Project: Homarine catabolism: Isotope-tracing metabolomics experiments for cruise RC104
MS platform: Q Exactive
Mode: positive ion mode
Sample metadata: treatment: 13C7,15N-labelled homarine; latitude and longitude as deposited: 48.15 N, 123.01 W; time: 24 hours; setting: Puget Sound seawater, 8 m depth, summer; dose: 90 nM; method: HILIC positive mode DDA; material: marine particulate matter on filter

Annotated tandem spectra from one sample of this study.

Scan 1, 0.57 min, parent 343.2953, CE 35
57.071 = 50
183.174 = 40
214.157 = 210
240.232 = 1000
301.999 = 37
Composition C19H39N2O3+; not identified further. Likely class: Carboxylic acids and derivatives.
Peaks:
m/z 57.071 C4H9+
m/z 240.232 C15H30NO+

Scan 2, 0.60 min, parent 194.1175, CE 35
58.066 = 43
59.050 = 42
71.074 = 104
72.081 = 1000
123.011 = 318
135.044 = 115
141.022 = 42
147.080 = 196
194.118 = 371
Composition C11H16NO2+; not identified further.
Peaks:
m/z 58.066 C3H8N+
m/z 59.050 C3H7O+
m/z 72.081 C4H10N+
m/z 135.044 C8H7O2+ (C3H9N lost)
m/z 147.080 C10H11O+ (CH5NO lost)
m/z 194.118 C11H16NO2+ (precursor)

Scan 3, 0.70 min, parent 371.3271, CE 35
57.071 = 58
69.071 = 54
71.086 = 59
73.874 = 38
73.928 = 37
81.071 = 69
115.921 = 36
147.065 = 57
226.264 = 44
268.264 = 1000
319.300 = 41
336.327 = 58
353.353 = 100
Composition C21H43N2O3+; not identified further.
Peaks:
m/z 57.071 C4H9+
m/z 69.071 C5H9+
m/z 71.086 C5H11+
m/z 81.071 C6H9+
m/z 268.264 C17H34NO+

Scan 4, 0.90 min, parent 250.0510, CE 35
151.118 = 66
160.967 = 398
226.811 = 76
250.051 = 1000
Composition C7H17KNO4S+; not identified further. This ion alone may not settle the call.
Peaks:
m/z 160.967 C3H6KO3S+ (C4H11NO lost)
m/z 250.051 C7H17KNO4S+ (precursor)

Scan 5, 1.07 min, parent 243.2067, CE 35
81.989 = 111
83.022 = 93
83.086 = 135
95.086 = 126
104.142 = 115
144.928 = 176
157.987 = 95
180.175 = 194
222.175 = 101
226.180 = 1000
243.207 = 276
Composition C13H27N2O2+; not identified further.
Peaks:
m/z 83.086 C6H11+
m/z 95.086 C7H11+
m/z 180.175 C12H22N+ (CH5NO2 lost)
m/z 226.180 C13H24NO2+ (NH3 lost)
m/z 243.207 C13H27N2O2+ (precursor)

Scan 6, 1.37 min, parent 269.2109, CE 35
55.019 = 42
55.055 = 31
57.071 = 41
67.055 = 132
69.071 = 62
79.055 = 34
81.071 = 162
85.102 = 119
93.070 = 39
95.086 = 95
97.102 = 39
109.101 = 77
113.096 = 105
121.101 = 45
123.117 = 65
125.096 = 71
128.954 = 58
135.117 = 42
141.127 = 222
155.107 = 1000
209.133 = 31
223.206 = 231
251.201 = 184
Composition C16H29O3+; not identified further.
Peaks:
m/z 55.019 C3H3O+
m/z 57.071 C4H9+
m/z 67.055 C5H7+
m/z 69.071 C5H9+
m/z 81.071 C6H9+
m/z 85.102 C6H13+
m/z 95.086 C7H11+
m/z 109.101 C8H13+
m/z 113.096 C7H13O+
m/z 121.101 C9H13+
m/z 123.117 C9H15+
m/z 125.096 C8H13O+
m/z 135.117 C10H15+
m/z 141.127 C9H17O+
m/z 155.107 C9H15O2+
m/z 223.206 C15H27O+ (CH2O2 lost)
m/z 251.201 C16H27O2+ (H2O lost)

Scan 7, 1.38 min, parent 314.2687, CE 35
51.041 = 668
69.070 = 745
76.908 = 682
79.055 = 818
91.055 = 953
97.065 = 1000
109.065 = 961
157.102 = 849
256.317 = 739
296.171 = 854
Composition C18H36NO3+; not identified further.
Peaks:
m/z 69.070 C5H9+
m/z 79.055 C6H7+
m/z 91.055 C7H7+
m/z 97.065 C6H9O+
m/z 109.065 C7H9O+
m/z 157.102 C12H13+

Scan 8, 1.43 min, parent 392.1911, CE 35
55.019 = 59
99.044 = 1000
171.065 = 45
C17H30NO9+; most likely C17H26O9 as [M+NH4]+. No structure assigned. Likely class: Carboxylic acids and derivatives.
Peaks:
m/z 55.019 C3H3O+
m/z 99.044 C5H7O2+
m/z 171.065 C8H11O4+
Structure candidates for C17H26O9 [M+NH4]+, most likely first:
17% C=CC(=O)OCCOCCOCCOCCOC(=O)CCOC(=O)C=C (in silico)
83% other

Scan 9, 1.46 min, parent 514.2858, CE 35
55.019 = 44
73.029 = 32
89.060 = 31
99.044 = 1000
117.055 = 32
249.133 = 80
C22H44NO12+; most likely C22H40O12 as [M+NH4]+. No structure assigned. Likely class: Carboxylic acids and derivatives.
Peaks:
m/z 55.019 C3H3O+
m/z 99.044 C5H7O2+
m/z 249.133 C11H21O6+
Structure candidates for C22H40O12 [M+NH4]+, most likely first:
6% C=CC(=O)OCCOCCOCCOCCOCCOCCOCCOCCOCCC(=O)O
5% O=C1CCOCCOCCOCCOCCOC(=O)CCOCCOCCOCCOCCO1 (in silico)
89% other

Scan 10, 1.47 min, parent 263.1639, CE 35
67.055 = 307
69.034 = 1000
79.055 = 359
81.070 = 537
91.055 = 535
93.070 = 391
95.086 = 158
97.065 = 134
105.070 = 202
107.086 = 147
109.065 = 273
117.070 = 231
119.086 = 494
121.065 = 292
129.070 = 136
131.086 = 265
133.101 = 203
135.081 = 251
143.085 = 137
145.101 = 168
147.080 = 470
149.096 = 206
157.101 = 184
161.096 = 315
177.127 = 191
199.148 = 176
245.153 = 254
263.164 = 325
Composition C16H23O3+; not identified further.
Peaks:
m/z 67.055 C5H7+
m/z 69.034 C4H5O+
m/z 79.055 C6H7+
m/z 81.070 C6H9+
m/z 91.055 C7H7+
m/z 93.070 C7H9+
m/z 95.086 C7H11+
m/z 97.065 C6H9O+
m/z 105.070 C8H9+
m/z 107.086 C8H11+
m/z 109.065 C7H9O+
m/z 117.070 C9H9+
m/z 119.086 C9H11+
m/z 121.065 C8H9O+
m/z 129.070 C10H9+
m/z 131.086 C10H11+
m/z 133.101 C10H13+
m/z 135.081 C9H11O+
m/z 143.085 C11H11+
m/z 145.101 C11H13+
m/z 147.080 C10H11O+
m/z 149.096 C10H13O+
m/z 157.101 C12H13+
m/z 161.096 C11H13O+
m/z 177.127 C12H17O+ (C4H6O2 lost)
m/z 199.148 C15H19+ (CH2O2 + H2O lost)
m/z 245.153 C16H21O2+ (H2O lost)
m/z 263.164 C16H23O3+ (precursor)

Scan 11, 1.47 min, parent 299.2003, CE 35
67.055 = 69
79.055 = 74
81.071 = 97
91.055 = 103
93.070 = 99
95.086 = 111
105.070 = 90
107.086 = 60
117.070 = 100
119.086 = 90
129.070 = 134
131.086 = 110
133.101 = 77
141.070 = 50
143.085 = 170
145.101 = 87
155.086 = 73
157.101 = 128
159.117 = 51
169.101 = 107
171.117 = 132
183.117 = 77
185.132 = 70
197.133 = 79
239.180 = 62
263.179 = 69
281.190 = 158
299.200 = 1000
Composition C20H27O2+; not identified further.
Peaks:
m/z 67.055 C5H7+
m/z 79.055 C6H7+
m/z 81.071 C6H9+
m/z 91.055 C7H7+
m/z 93.070 C7H9+
m/z 95.086 C7H11+
m/z 105.070 C8H9+
m/z 107.086 C8H11+
m/z 117.070 C9H9+
m/z 119.086 C9H11+
m/z 129.070 C10H9+
m/z 131.086 C10H11+
m/z 133.101 C10H13+
m/z 141.070 C11H9+
m/z 143.085 C11H11+
m/z 145.101 C11H13+
m/z 155.086 C12H11+
m/z 157.101 C12H13+
m/z 159.117 C12H15+
m/z 169.101 C13H13+
m/z 171.117 C13H15+
m/z 183.117 C14H15+
m/z 185.132 C14H17+
m/z 197.133 C15H17+
m/z 239.180 C18H23+ (C2H4O2 lost)
m/z 281.190 C20H25O+ (H2O lost)
m/z 299.200 C20H27O2+ (precursor)

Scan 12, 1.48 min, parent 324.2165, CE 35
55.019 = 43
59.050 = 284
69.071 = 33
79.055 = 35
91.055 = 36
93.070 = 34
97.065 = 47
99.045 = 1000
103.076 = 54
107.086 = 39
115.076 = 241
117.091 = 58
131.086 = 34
Composition C18H30NO4+; not identified further.
Peaks:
m/z 55.019 C3H3O+
m/z 59.050 C3H7O+
m/z 97.065 C6H9O+
m/z 99.045 C5H7O2+
m/z 103.076 C5H11O2+
m/z 115.076 C6H11O2+
m/z 117.091 C6H13O2+

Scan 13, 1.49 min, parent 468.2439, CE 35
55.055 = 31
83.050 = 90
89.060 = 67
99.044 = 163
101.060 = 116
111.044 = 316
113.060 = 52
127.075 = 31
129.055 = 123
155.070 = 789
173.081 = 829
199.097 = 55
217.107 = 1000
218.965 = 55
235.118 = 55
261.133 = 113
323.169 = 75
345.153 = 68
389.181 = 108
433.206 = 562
C20H38NO11+; most likely C20H34O11 as [M+NH4]+. No structure assigned. Likely class: Carboxylic acids and derivatives.
Peaks:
m/z 83.050 C5H7O+
m/z 89.060 C4H9O2+
m/z 99.044 C5H7O2+
m/z 101.060 C5H9O2+
m/z 111.044 C6H7O2+
m/z 113.060 C6H9O2+
m/z 129.055 C6H9O3+
m/z 155.070 C8H11O3+
m/z 173.081 C8H13O4+
m/z 199.097 C10H15O4+
m/z 217.107 C10H17O5+
m/z 235.118 C10H19O6+
m/z 261.133 C12H21O6+
m/z 389.181 C18H29O9+ (C2H9NO2 lost)
Structure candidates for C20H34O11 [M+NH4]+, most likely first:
7% O=C(O)CCCCC(=O)OCCOCCOCCOCCOC(=O)CCCCC(=O)O
5% O=C(CCCCC(=O)OCCOCCOC(=O)CCCCC(=O)OCCO)OCCO (in silico)
88% other

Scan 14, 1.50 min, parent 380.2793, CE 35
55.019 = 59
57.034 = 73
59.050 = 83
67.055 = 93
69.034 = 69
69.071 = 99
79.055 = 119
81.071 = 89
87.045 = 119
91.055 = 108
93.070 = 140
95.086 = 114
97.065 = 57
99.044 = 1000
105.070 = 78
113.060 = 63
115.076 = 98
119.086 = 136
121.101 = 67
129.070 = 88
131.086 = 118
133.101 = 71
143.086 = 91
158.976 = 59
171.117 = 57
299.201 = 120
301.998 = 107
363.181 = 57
Tentative composition C22H38NO4+.
Peaks:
m/z 55.019 C3H3O+
m/z 57.034 C3H5O+
m/z 59.050 C3H7O+
m/z 67.055 C5H7+
m/z 69.034 C4H5O+
m/z 69.071 C5H9+
m/z 79.055 C6H7+
m/z 81.071 C6H9+
m/z 87.045 C4H7O2+
m/z 91.055 C7H7+
m/z 93.070 C7H9+
m/z 95.086 C7H11+
m/z 97.065 C6H9O+
m/z 99.044 C5H7O2+
m/z 105.070 C8H9+
m/z 113.060 C6H9O2+
m/z 115.076 C6H11O2+
m/z 119.086 C9H11+
m/z 121.101 C9H13+
m/z 129.070 C10H9+
m/z 131.086 C10H11+
m/z 133.101 C10H13+
m/z 143.086 C11H11+
m/z 171.117 C13H15+
m/z 299.201 C20H27O2+ (C2H11NO2 lost)

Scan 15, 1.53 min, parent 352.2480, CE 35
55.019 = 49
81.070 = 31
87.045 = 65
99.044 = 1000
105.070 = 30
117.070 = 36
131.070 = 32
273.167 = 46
Composition C20H34NO4+; not identified further.
Peaks:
m/z 55.019 C3H3O+
m/z 87.045 C4H7O2+
m/z 99.044 C5H7O2+

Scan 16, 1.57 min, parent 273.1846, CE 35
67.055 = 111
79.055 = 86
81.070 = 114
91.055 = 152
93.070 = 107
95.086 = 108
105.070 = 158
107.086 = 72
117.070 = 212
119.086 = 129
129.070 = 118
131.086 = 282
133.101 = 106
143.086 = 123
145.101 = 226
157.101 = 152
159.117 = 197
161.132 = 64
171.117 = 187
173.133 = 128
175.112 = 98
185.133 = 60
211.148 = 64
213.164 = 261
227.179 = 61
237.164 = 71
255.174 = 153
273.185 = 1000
Composition C18H25O2+; not identified further.
Peaks:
m/z 67.055 C5H7+
m/z 79.055 C6H7+
m/z 81.070 C6H9+
m/z 91.055 C7H7+
m/z 93.070 C7H9+
m/z 95.086 C7H11+
m/z 105.070 C8H9+
m/z 107.086 C8H11+
m/z 117.070 C9H9+
m/z 119.086 C9H11+
m/z 129.070 C10H9+
m/z 131.086 C10H11+
m/z 133.101 C10H13+
m/z 143.086 C11H11+
m/z 145.101 C11H13+
m/z 157.101 C12H13+
m/z 159.117 C12H15+
m/z 161.132 C12H17+
m/z 171.117 C13H15+
m/z 173.133 C13H17+
m/z 175.112 C12H15O+ (C6H10O lost)
m/z 185.133 C14H17+ (C4H8O2 lost)
m/z 211.148 C16H19+ (C2H6O2 lost)
m/z 213.164 C16H21+ (C2H4O2 lost)
m/z 227.179 C17H23+ (CH2O2 lost)
m/z 237.164 C18H21+ (2 H2O lost)
m/z 255.174 C18H23O+ (H2O lost)
m/z 273.185 C18H25O2+ (precursor)

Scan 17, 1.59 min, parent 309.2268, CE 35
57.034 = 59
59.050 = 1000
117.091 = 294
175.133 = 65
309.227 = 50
C15H33O6+; most likely C15H32O6 as [M+H]+. No structure assigned. Likely class: Organooxygen compounds.
Peaks:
m/z 57.034 C3H5O+
m/z 59.050 C3H7O+
m/z 117.091 C6H13O2+
m/z 175.133 C9H19O3+
m/z 309.227 C15H33O6+ (precursor)
Structure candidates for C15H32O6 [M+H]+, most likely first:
28% PPG (5), CC(O)COC(C)COC(C)COC(C)COC(C)CO
8% CC(O)COCC(C)OC(C)COCC(C)OC(C)CO
4% CC(O)COC(C)COCC(C)OCC(C)OCC(C)O
3% OCCCOCCCOCCCOCCCOCCCO
57% other

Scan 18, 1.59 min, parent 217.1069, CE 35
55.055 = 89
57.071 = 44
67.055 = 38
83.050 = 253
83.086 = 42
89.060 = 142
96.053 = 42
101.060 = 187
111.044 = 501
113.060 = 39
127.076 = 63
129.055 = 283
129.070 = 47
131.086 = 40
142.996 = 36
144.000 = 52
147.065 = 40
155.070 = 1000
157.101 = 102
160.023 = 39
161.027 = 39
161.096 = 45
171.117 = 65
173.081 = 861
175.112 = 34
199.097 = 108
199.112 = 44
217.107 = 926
Composition C10H17O5+; not identified further.
Peaks:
m/z 55.055 C4H7+
m/z 57.071 C4H9+
m/z 83.050 C5H7O+
m/z 83.086 C6H11+
m/z 89.060 C4H9O2+
m/z 101.060 C5H9O2+
m/z 111.044 C6H7O2+
m/z 127.076 C7H11O2+ (C3H6O3 lost)
m/z 129.055 C6H9O3+ (C4H8O2 lost)
m/z 155.070 C8H11O3+ (C2H6O2 lost)
m/z 173.081 C8H13O4+ (C2H4O lost)
m/z 199.097 C10H15O4+ (H2O lost)
m/z 217.107 C10H17O5+ (precursor)

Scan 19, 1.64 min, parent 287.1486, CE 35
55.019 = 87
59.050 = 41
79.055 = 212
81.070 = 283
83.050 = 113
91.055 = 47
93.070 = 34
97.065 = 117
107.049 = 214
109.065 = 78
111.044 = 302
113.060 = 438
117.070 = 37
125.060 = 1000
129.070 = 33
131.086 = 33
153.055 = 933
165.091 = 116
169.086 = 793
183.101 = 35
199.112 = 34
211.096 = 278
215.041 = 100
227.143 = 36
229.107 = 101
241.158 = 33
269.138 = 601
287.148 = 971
Composition C14H23O6+; not identified further.
Peaks:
m/z 55.019 C3H3O+
m/z 59.050 C3H7O+
m/z 79.055 C6H7+
m/z 81.070 C6H9+
m/z 83.050 C5H7O+
m/z 91.055 C7H7+
m/z 97.065 C6H9O+
m/z 107.049 C7H7O+
m/z 109.065 C7H9O+
m/z 111.044 C6H7O2+
m/z 113.060 C6H9O2+
m/z 125.060 C7H9O2+
m/z 153.055 C8H9O3+
m/z 165.091 C10H13O2+
m/z 169.086 C9H13O3+
m/z 211.096 C11H15O4+ (C3H8O2 lost)
m/z 229.107 C11H17O5+ (C3H6O lost)
m/z 269.138 C14H21O5+ (H2O lost)
m/z 287.148 C14H23O6+ (precursor)

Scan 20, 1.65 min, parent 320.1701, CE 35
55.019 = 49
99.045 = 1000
Composition C14H26NO7+; not identified further.
Peaks:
m/z 55.019 C3H3O+
m/z 99.045 C5H7O2+

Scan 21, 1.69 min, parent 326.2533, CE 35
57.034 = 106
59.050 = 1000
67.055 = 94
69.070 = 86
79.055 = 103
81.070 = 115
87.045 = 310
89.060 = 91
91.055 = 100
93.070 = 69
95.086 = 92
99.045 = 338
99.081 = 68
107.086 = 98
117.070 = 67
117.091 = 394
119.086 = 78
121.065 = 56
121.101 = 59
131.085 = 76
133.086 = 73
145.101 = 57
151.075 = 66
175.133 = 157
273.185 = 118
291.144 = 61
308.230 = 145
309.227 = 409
C15H36NO6+; most likely C15H32O6 as [M+NH4]+. No structure assigned. Likely class: Organooxygen compounds.
Peaks:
m/z 57.034 C3H5O+
m/z 59.050 C3H7O+
m/z 67.055 C5H7+
m/z 69.070 C5H9+
m/z 79.055 C6H7+
m/z 81.070 C6H9+
m/z 87.045 C4H7O2+
m/z 89.060 C4H9O2+
m/z 91.055 C7H7+
m/z 93.070 C7H9+
m/z 95.086 C7H11+
m/z 99.045 C5H7O2+
m/z 99.081 C6H11O+
m/z 107.086 C8H11+
m/z 117.070 C9H9+
m/z 117.091 C6H13O2+
m/z 119.086 C9H11+
m/z 121.065 C8H9O+
m/z 121.101 C9H13+
m/z 131.085 C10H11+
m/z 133.086 C6H13O3+
m/z 145.101 C11H13+
m/z 151.075 C9H11O2+
m/z 175.133 C9H19O3+
m/z 309.227 C15H33O6+ (NH3 lost)
Structure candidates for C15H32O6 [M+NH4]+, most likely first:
9% OCCCOCCCOCCCOCCCOCCCO
8% PPG (5), CC(O)COC(C)COC(C)COC(C)COC(C)CO
83% other

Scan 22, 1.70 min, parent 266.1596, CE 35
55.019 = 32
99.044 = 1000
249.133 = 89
Composition C11H24NO6+; not identified further.
Peaks:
m/z 99.044 C5H7O2+
m/z 249.133 C11H21O6+ (NH3 lost)
